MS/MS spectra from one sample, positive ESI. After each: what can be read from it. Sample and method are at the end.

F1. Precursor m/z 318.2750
55.054:0.523 [C4H7+] 57.071:0.143 [C4H9+] 67.054:0.105 [C5H7+] 69.069:0.783 [C5H9+] 70.063:0.137 [C4H8N+] 80.060:0.104
82.066:0.262 [C5H8N+] 83.084:0.107 [C6H11+] 84.083:0.099 91.055:1.000 [C7H7+] 92.060:0.108 96.081:0.448 [C6H10N+]
97.083:0.264 105.071:0.121 [C8H9+] 117.067:0.247 126.126:0.100 [C8H16N+] 129.069:0.210 [C10H9+] 132.079:0.205 [C9H10N+]
133.063:0.205 [C9H9O+] 133.087:0.292 134.095:0.416 [C9H12N+] 146.094:0.221 148.111:0.228 [C10H14N+] 160.111:0.169 [C11H14N+]
170.189:0.289 [C11H24N+] 174.131:0.156 186.126:0.102 300.267:0.302 [C21H34N+ loss of H2O]
Annotation: The ion is C21H36NO+. RT = 131 s

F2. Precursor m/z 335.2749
55.053:0.136 [C4H7+] 57.070:1.000 [C4H9+] 71.084:0.250 [C5H11+] 85.099:0.080 89.058:0.213 114.947:0.056
273.951:0.172
Annotation: Ion C18H39O5+, likely [M+H]+ of C18H38O5; structure open. Class: Organooxygen compounds. RT = 144 s.
Candidates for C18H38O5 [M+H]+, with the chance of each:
2-[2-[2-(2-decoxyethoxy)ethoxy]ethoxy]ethanol, CCCCCCCCCCOCCOCCOCCOCCO (0.46)
2-[2-[2-[2-(3-methylnonoxy)ethoxy]ethoxy]ethoxy]ethanol, CCCCCCC(C)CCOCCOCCOCCOCCO (0.06)
something else (0.48)

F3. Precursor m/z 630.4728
57.069:0.072 [C4H9+] 85.100:0.010 [C6H13+] 87.043:0.009 [C4H7O2+] 89.059:0.089 [C4H9O2+] 90.061:0.027 117.092:0.024 [C6H13O2+]
131.072:0.008 133.085:0.037 [C6H13O3+] 177.112:0.018 [C8H17O4+] 178.115:0.006 219.115:0.011 [C17H15+] 221.138:0.023 [C10H21O5+]
243.228:0.035 287.270:0.006 327.200:0.022 [C14H31O8+] 341.210:0.014 [C22H29O3+] 353.206:0.012 393.315:0.018
397.245:0.012 415.248:0.016 459.262:0.013 459.280:0.014 [C20H43O11+] 613.446:0.152 [C31H65O11+ loss of NH3] 614.450:0.034
615.470:0.009 630.478:1.000 [C31H68NO11+ precursor]
Annotation: Ion C31H68NO11+, likely [M+NH4]+ of C31H64O11; structure open. Class: Organooxygen compounds. RT = 147 s.
Candidates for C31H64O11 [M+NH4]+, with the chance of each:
CCCCCCCCCCCOCCOCCOCCOCCOCCOCCOCCOCCOCCOCCO (0.53)
something else (0.47)

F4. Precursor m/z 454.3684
72.087:0.238 89.060:0.188 [C4H9O2+] 133.086:0.570 [C6H13O3+] 177.108:0.234 195.123:0.108 [C8H19O5+] 197.055:0.052
243.239:0.112 283.173:0.574 [C12H27O7+] 284.174:0.028 285.177:0.060 350.301:0.146 [C22H40NO2+] 393.321:0.042 [C21H45O6+ loss of C2H7NO]
394.316:0.155 [C20H44NO6+ loss of C3H8O] 410.234:0.242 435.268:0.042 437.349:1.000 [C23H49O7+ loss of NH3] 437.934:0.068 438.344:0.568 [C22H48NO7+ loss of CH4]
438.506:0.054
Annotation: The ion is C23H52NO7+. Class: Organooxygen compounds. RT = 151 s

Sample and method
Source: Antarctic bacteria
Acquired on: Agilent QTOF
Sample metadata: medium: IMA; treatment: sodium nitroprusside (SNP)
Project: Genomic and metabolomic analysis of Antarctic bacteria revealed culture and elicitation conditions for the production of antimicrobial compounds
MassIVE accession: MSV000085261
